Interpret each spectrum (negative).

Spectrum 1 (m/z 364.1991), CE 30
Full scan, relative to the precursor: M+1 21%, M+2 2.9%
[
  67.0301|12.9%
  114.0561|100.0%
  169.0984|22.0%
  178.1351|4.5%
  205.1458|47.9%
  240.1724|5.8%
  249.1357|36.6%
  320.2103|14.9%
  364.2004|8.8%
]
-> The ion is C17H26N5O4-. Estimated probability 1.00. tR 108 s.
Peak formulas, by exact mass: 364.2004 precursor; 249.1357 C12H17N4O2-; 240.1724 C12H22N3O2-; 205.1458 C11H17N4-; 178.1351 C10H16N3-; 169.0984 C8H13N2O2-; 114.0561 C5H8NO2-; 67.0301 C3H3N2-

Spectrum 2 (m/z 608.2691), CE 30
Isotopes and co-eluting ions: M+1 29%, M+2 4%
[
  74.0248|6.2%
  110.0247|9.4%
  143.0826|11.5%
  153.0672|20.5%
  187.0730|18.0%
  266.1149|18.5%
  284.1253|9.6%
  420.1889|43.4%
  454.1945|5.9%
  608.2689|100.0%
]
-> The ion is C26H38N7O10-. Estimated probability 0.98. tR 108 s.
Peak formulas, by exact mass: 608.2689 precursor; 454.1945 C19H28N5O8-; 284.1253 C12H18N3O5-; 266.1149 C12H16N3O4-; 153.0672 C7H9N2O2-; 143.0826 C6H11N2O2-; 110.0247 C5H4NO2-; 74.0248 C2H4NO2-

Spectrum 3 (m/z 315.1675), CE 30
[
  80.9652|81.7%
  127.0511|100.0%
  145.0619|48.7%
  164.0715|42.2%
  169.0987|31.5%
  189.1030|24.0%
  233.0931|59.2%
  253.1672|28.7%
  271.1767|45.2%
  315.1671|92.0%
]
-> The ion is C13H23N4O5-. May be an in-source fragment. Estimated probability 1.00. tR 109 s.
Peak formulas, by exact mass: 315.1671 precursor; 271.1767 C12H23N4O3-; 253.1672 C12H21N4O2-; 233.0931 C12H13N2O3-; 189.1030 C11H13N2O-; 169.0987 C8H13N2O2-; 164.0715 C9H10NO2-; 145.0619 C5H9N2O3-; 127.0511 C5H7N2O2-

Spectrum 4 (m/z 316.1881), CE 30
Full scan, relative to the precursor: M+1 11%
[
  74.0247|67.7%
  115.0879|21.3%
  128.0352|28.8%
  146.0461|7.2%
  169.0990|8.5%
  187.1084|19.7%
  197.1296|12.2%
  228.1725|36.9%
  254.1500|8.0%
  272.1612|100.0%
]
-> Ion C14H26N3O5-, likely [M-H]- of C14H27N3O5; structure open. Estimated probability 0.99. tR 109 s.
Possible structures for C14H27N3O5 [M-H]- (probability): Val-Val-Thr, CC(C)C(N)C(=O)NC(C(=O)NC(C(=O)O)C(C)O)C(C)C, p=0.11; something else, p=0.89
Peak formulas, by exact mass: 272.1612 C12H22N3O4-; 228.1725 C11H22N3O2-; 197.1296 C10H17N2O2-; 187.1084 C8H15N2O3-; 169.0990 C8H13N2O2-; 146.0461 C5H8NO4-; 128.0352 C5H6NO3-; 115.0879 C5H11N2O-; 74.0247 C2H4NO2-

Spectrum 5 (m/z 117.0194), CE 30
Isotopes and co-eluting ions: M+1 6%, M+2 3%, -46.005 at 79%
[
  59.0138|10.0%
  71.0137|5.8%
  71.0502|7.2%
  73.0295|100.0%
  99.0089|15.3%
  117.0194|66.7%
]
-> The ion is C4H5O4-. Estimated probability 1.00. tR 110 s.
Peak formulas, by exact mass: 117.0194 precursor; 99.0089 C4H3O3-; 73.0295 C3H5O2-; 71.0137 C3H3O2-; 59.0138 C2H3O2-

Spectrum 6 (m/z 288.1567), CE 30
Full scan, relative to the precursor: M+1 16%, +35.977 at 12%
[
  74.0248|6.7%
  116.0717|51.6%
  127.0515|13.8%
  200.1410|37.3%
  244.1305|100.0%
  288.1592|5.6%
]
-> Ion C12H22N3O5-, likely [M-H]- of C12H23N3O5; structure open. Estimated probability 1.00. tR 110 s.
Possible structures for C12H23N3O5 [M-H]- (probability): Ala-Thr-Val, CC(N)C(=O)NC(C(=O)NC(C(=O)O)C(C)C)C(C)O, p=0.30; Thr-Ala-Val, CC(NC(=O)C(N)C(C)O)C(=O)NC(C(=O)O)C(C)C, p=0.05; something else, p=0.65
Peak formulas, by exact mass: 288.1592 precursor; 244.1305 C10H18N3O4-; 200.1410 C9H18N3O2-; 127.0515 C5H7N2O2-; 116.0717 C5H10NO2-; 74.0248 C2H4NO2-

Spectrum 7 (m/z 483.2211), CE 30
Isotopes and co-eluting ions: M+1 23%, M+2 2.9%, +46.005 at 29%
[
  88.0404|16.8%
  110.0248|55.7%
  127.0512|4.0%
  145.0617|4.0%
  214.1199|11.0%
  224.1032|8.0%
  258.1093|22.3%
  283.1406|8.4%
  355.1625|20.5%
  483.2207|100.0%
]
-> Ion C20H31N6O8-, likely [M-H]- of C20H32N6O8; structure open. Estimated probability 0.98. tR 110 s.
Peak formulas, by exact mass: 483.2207 precursor; 355.1625 C15H23N4O6-; 258.1093 C10H16N3O5-; 224.1032 C10H14N3O3-; 214.1199 C9H16N3O3-; 145.0617 C5H9N2O3-; 127.0512 C5H7N2O2-; 110.0248 C5H4NO2-; 88.0404 C3H6NO2-

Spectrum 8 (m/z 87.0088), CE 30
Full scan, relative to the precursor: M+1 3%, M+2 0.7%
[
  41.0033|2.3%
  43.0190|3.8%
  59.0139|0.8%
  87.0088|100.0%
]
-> The ion is C3H3O3-. Estimated probability 1.00. tR 110 s.
Peak formulas, by exact mass: 87.0088 precursor; 59.0139 C2H3O2-; 43.0190 C2H3O-; 41.0033 C2HO-

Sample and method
Organism: Lacticaseibacillus casei
Mass spectrometer: Thermo Orbitrap Exploris 120
Sample: time: 2 hours; material: bacterial cells; medium: MRS; method: negative ion mode, reversed phase; dose: 1.5 mM; genotype: wild type; treatment: hydrogen peroxide oxidative stress
Dataset: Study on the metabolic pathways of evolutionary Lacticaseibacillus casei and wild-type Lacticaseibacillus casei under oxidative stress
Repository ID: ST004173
